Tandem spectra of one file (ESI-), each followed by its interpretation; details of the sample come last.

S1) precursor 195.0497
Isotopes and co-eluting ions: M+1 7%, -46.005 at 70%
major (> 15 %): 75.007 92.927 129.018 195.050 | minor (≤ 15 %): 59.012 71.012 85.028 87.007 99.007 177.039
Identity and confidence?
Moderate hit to Gluconic acid, O=C(O)C(O)C(O)C(O)C(O)CO; C6H12O7 as [M-H]-. The formula is firmer than the structure. Eluted at 9.9 min. Collision energy 30.
Fragment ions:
- 195.050: C6H11O7- (precursor)
- 177.039: C6H9O6-
- 129.018: C5H5O4-
- 99.007: C4H3O3-
- 87.007: C3H3O3-
- 85.028: C4H5O2-
- 75.007: C2H3O3-
- 71.012: C3H3O2-
- 59.012: C2H3O2-

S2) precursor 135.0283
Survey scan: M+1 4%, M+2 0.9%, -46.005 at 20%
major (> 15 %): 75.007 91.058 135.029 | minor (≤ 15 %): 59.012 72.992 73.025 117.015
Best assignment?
Threonic acid, C4H8O5, [M-H]-, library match (level 2). SMILES O=C(O)C(O)C(O)CO. Eluted at 9.9 min. Collision energy 30.
Fragment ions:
- 135.029: C4H7O5- (precursor)
- 75.007: C2H3O3-
- 72.992: C2HO3-
- 59.012: C2H3O2- acetate or sugar cross-ring ion

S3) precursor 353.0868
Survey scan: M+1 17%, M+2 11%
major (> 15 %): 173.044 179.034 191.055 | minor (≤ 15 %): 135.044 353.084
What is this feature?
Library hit: Chlorogenic Acid; C16H18O9; [M-H]-; O=C(C=Cc1ccc(O)c(O)c1)OC1CC(O)(C(=O)O)CC(O)C1O. Regioisomers cannot be ruled out by MS2. Eluted at 9.9 min. Collision energy 30.
Fragment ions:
- 353.084: C16H17O9- (precursor)
- 191.055: C7H11O6- quinate
- 179.034: C9H7O4- caffeate
- 173.044: C7H9O5- (*C1CC(O)(C(=O)O)CC(O)C1O)
- 135.044: C8H7O2- (*C=Cc1ccc(O)c(O)c1)

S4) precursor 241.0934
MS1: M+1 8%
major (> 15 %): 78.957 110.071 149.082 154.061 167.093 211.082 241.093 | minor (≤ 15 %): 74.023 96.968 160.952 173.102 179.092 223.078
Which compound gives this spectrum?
The ion is C9H13N4O4-. Likely class: Carboxylic acids and derivatives. Estimated probability 1.00. Eluted at 9.9 min. Collision energy 30.
Fragment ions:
- 241.093: C9H13N4O4- (precursor)
- 211.082: C8H11N4O3-
- 179.092: C8H11N4O-
- 167.093: C7H11N4O-
- 154.061: C6H8N3O2-
- 110.071: C5H8N3-
- 74.023: C2H4NO2-

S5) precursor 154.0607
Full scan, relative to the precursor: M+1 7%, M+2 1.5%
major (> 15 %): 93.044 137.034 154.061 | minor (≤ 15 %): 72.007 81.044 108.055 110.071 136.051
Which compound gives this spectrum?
Neutral formula C6H9N3O2 ([M-H]-); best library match histidine, SMILES NC(Cc1cnc[nH]1)C(=O)O. Isomers are not excluded. May be an in-source fragment of S4. Eluted at 9.9 min. Collision energy 30.
Fragment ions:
- 154.061: C6H8N3O2- (precursor)
- 137.034: C6H5N2O2-
- 136.051: C6H6N3O-
- 110.071: C5H8N3-
- 108.055: C5H6N3-
- 93.044: C5H5N2-
- 81.044: C4H5N2- (*Cc1cnc[nH]1)
- 72.007: C2H2NO2-

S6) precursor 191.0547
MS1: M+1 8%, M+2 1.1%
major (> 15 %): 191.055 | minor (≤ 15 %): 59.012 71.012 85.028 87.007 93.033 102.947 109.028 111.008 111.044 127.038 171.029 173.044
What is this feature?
[M-H]- of Quinic acid (C7H12O6); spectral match. O=C(O)C1(O)CC(O)C(O)C(O)C1 Regioisomers cannot be ruled out by MS2. May be an in-source fragment of S3. Eluted at 9.9 min. Collision energy 30.
Fragment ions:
- 191.055: C7H11O6- (precursor)
- 173.044: C7H9O5-
- 127.038: C6H7O3-
- 111.044: C6H7O2-
- 109.028: C6H5O2-
- 93.033: C6H5O-
- 87.007: C3H3O3-
- 85.028: C4H5O2-
- 71.012: C3H3O2-
- 59.012: C2H3O2- acetate or sugar cross-ring ion

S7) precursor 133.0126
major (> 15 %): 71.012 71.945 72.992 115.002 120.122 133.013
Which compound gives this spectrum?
The ion is C4H5O5-. Estimated probability 0.92. Eluted at 9.9 min. Collision energy 30.
Fragment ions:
- 133.013: C4H5O5- (precursor)
- 115.002: C4H3O4-
- 72.992: C2HO3-
- 71.012: C3H3O2-

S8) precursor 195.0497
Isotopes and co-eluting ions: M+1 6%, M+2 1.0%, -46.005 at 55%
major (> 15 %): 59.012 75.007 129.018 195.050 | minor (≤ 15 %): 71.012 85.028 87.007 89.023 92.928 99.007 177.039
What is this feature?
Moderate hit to Gluconic acid, O=C(O)C(O)C(O)C(O)C(O)CO; C6H12O7 as [M-H]-. The formula is firmer than the structure. Eluted at 9.9 min. Collision energy 30.
Fragment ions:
- 195.050: C6H11O7- (precursor)
- 177.039: C6H9O6-
- 129.018: C5H5O4-
- 99.007: C4H3O3-
- 87.007: C3H3O3-
- 85.028: C4H5O2-
- 75.007: C2H3O3-
- 71.012: C3H3O2-
- 59.012: C2H3O2-

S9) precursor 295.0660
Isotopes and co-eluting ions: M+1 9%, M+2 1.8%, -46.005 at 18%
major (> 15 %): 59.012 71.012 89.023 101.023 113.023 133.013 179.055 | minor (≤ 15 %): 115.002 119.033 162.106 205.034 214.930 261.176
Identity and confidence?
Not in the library, but it fragments like Difructose anhydride III (OCC1OC2(COC3(CO)OC(CO)C(O)C3O2)C(O)C1O) offset by -28.0313 = -C2H4. Ion C10H15O10-, neutral C10H16O10. The link is tentative. Eluted at 9.9 min. Collision energy 30.
Fragment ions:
- 205.034: C7H9O7-
- 133.013: C4H5O5-
- 115.002: C4H3O4-
- 113.023: C5H5O3-
- 101.023: C4H5O3-
- 89.023: C3H5O3-
- 71.012: C3H3O2-
- 59.012: C2H3O2-

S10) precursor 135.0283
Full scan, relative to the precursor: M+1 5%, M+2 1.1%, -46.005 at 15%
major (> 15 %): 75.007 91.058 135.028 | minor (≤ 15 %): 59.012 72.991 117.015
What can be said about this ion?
C4H8O5, seen as [M-H]-. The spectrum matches Threonic acid, O=C(O)C(O)C(O)CO (MSI level 2). Eluted at 9.9 min. Collision energy 30.
Fragment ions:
- 135.028: C4H7O5- (precursor)
- 75.007: C2H3O3-
- 72.991: C2HO3-
- 59.012: C2H3O2- acetate or sugar cross-ring ion

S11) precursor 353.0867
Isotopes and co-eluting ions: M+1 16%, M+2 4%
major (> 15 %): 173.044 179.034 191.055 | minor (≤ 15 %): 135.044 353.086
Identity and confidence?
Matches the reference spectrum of Chlorogenic Acid. Formula C16H18O9, ion [M-H]-, structure O=C(C=Cc1ccc(O)c(O)c1)OC1CC(O)(C(=O)O)CC(O)C1O. Eluted at 9.9 min. Collision energy 30.
Fragment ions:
- 353.086: C16H17O9- (precursor)
- 191.055: C7H11O6- quinate
- 179.034: C9H7O4- caffeate
- 173.044: C7H9O5- (*C1CC(O)(C(=O)O)CC(O)C1O)
- 135.044: C8H7O2- (*C=Cc1ccc(O)c(O)c1)

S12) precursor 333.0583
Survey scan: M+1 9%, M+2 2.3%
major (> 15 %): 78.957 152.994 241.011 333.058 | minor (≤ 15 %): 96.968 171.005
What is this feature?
C9H18O11P-; most likely C9H19O11P as [M-H]-. No structure assigned. Estimated probability 1.00. Eluted at 10.0 min. Collision energy 30.
Fragment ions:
- 333.058: C9H18O11P- (precursor)
- 241.011: C6H10O8P-
- 171.005: C3H8O6P-
- 152.994: C3H6O5P-
- 96.968: H2O4P-
- 78.957: O3P-
Possible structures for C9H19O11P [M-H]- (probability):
- Glycerylphosphoinositol, O=P(O)(OCC(O)CO)OC1C(O)C(O)C(O)C(O)C1O: 0.49
- O=P(O)(OCC(O)CO)OC1OC(CO)C(O)C(O)C1O: 0.07
- O=P(O)(OC(CO)CO)OC1C(O)C(O)C(O)C(O)C1O (in silico): 0.03
- something else: 0.41

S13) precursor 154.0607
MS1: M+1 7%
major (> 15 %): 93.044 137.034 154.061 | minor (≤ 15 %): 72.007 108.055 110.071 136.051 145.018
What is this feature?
C6H9N3O2, seen as [M-H]-. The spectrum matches histidine, NC(Cc1cnc[nH]1)C(=O)O (MSI level 2). Eluted at 10.0 min. Collision energy 30.
Fragment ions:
- 154.061: C6H8N3O2- (precursor)
- 137.034: C6H5N2O2-
- 136.051: C6H6N3O-
- 110.071: C5H8N3-
- 108.055: C5H6N3-
- 93.044: C5H5N2-
- 72.007: C2H2NO2-

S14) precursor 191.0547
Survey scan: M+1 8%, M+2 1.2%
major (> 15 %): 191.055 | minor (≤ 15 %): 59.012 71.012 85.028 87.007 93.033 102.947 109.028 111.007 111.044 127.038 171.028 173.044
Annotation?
[M-H]-, C7H12O6, OC(=O)C1(O)CC(O)C(O)C(O)C1, Quinic acid [level 2] Possibly an in-source product of S11. Eluted at 10.0 min. Collision energy 30.
Fragment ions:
- 191.055: C7H11O6- (precursor)
- 173.044: C7H9O5-
- 127.038: C6H7O3-
- 111.044: C6H7O2-
- 109.028: C6H5O2-
- 93.033: C6H5O-
- 87.007: C3H3O3-
- 85.028: C4H5O2-
- 71.012: C3H3O2-
- 59.012: C2H3O2- acetate or sugar cross-ring ion

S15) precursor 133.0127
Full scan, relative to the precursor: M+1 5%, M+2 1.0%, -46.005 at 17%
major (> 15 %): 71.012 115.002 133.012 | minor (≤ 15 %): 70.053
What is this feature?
The ion is C4H5O5-. Estimated probability 1.00. Eluted at 10.0 min. Collision energy 30.
Fragment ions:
- 133.012: C4H5O5- (precursor)
- 115.002: C4H3O4-
- 71.012: C3H3O2-

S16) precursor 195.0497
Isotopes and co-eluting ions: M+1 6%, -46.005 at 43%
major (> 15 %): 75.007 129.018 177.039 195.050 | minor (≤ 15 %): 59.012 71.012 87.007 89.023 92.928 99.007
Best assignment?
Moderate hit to Gluconic acid, O=C(O)C(O)C(O)C(O)C(O)CO; C6H12O7 as [M-H]-. The formula is firmer than the structure. Eluted at 10.0 min. Collision energy 30.
Fragment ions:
- 195.050: C6H11O7- (precursor)
- 177.039: C6H9O6-
- 129.018: C5H5O4-
- 99.007: C4H3O3-
- 89.023: C3H5O3-
- 87.007: C3H3O3-
- 75.007: C2H3O3-
- 71.012: C3H3O2-
- 59.012: C2H3O2-

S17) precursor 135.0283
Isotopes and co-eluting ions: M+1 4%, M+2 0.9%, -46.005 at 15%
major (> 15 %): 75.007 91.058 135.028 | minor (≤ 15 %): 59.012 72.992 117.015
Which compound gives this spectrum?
[M-H]- of Threonic acid (C4H8O5); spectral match. O=C(O)C(O)C(O)CO. Eluted at 10.0 min. Collision energy 30.
Fragment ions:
- 135.028: C4H7O5- (precursor)
- 75.007: C2H3O3-
- 72.992: C2HO3-
- 59.012: C2H3O2- acetate or sugar cross-ring ion

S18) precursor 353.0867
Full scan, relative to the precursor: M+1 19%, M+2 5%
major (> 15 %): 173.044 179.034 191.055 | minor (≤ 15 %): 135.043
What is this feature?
C16H18O9, seen as [M-H]-. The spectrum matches Chlorogenic Acid, O=C(C=Cc1ccc(O)c(O)c1)OC1CC(O)(C(=O)O)CC(O)C1O (MSI level 2). Ambiguous: Cryptochlorogenic acid (O=C(C=Cc1ccc(O)c(O)c1)OC1C(O)CC(O)(C(=O)O)CC1O) fits too. Eluted at 10.0 min. Collision energy 30.
Fragment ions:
- 191.055: C7H11O6-
- 179.034: C9H7O4-
- 173.044: C7H9O5-
- 135.043: C8H7O2-

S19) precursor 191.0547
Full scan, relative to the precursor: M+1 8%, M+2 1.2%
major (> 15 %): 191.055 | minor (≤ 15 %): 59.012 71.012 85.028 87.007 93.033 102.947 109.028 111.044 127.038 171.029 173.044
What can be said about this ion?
Neutral formula C7H12O6 ([M-H]-); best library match Quinic acid, SMILES O=C(O)C1(O)CC(O)C(O)C(O)C1. Stereochemistry is not determined. Possibly an in-source product of S18. Eluted at 10.0 min. Collision energy 30.
Fragment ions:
- 191.055: C7H11O6- (precursor)
- 173.044: C7H9O5-
- 127.038: C6H7O3-
- 111.044: C6H7O2-
- 109.028: C6H5O2-
- 93.033: C6H5O-
- 87.007: C3H3O3-
- 85.028: C4H5O2-
- 71.012: C3H3O2-
- 59.012: C2H3O2- acetate or sugar cross-ring ion

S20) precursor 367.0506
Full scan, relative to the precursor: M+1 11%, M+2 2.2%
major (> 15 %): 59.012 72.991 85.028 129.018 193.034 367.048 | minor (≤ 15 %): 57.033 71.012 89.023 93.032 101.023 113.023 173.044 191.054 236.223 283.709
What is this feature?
C12H15O13-; most likely C12H16O13 as [M-H]-. No structure assigned. Estimated probability 0.98. Eluted at 10.0 min. Collision energy 30.
Fragment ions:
- 367.048: C12H15O13- (precursor)
- 193.034: C6H9O7-
- 191.054: C7H11O6-
- 173.044: C7H9O5-
- 129.018: C5H5O4-
- 113.023: C5H5O3-
- 101.023: C4H5O3-
- 89.023: C3H5O3-
- 85.028: C4H5O2-
- 72.991: C2HO3-
- 71.012: C3H3O2-
- 59.012: C2H3O2-
- 57.033: C3H5O-

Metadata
Instrument: Thermo Q Exactive Plus Orbitrap
Method: HILIC, negative mode
Run type: pooled QC
Sample: material: Jejunum
Study: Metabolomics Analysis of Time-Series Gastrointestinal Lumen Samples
